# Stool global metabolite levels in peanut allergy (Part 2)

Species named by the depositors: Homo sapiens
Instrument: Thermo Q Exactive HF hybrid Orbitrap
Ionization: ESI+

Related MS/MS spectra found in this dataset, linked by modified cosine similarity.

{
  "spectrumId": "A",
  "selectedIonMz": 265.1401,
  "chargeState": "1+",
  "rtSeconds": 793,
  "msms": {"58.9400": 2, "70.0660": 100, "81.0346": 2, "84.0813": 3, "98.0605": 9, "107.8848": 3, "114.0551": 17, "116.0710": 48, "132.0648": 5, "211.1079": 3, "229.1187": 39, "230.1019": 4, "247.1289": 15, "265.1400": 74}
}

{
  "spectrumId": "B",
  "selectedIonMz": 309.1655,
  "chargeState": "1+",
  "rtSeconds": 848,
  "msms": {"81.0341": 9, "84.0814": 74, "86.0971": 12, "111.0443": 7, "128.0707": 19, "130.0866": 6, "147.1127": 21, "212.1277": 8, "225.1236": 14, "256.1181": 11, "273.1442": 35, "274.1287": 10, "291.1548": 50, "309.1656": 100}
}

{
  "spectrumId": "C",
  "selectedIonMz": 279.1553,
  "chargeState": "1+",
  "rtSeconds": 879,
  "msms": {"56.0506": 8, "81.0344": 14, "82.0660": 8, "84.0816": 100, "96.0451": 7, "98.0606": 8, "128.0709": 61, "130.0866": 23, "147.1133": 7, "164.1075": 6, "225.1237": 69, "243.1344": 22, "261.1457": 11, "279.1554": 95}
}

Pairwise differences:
B - C: 30.0102 (+CH2O)
C - A: 14.0152 (+CH2)

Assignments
B: C12H24N2O7, [M+H]+: fructosyl-lysine or an isomer (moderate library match). NC(CCCCNCC(=O)C(O)C(O)C(O)CO)C(=O)O. Class: Carboxylic acids and derivatives.
C: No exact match. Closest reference: fructosyl-lysine, NC(CCCCNCC(=O)C(O)C(O)C(O)CO)C(=O)O ([M+H]+ 309.1656), shifted by -30.0106 (-CH2O). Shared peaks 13, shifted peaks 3. So [M+H]+ of C11H22N2O6. The link is tentative.
A: Assigned ions: 229.1187 C10H17N2O4+, 116.0710 C5H10NO2+, 70.0660 C4H8N+. C10H21N2O6+; most likely C10H20N2O6 as [M+H]+. No structure assigned. Class: Carboxylic acids and derivatives. Estimated probability 0.95.
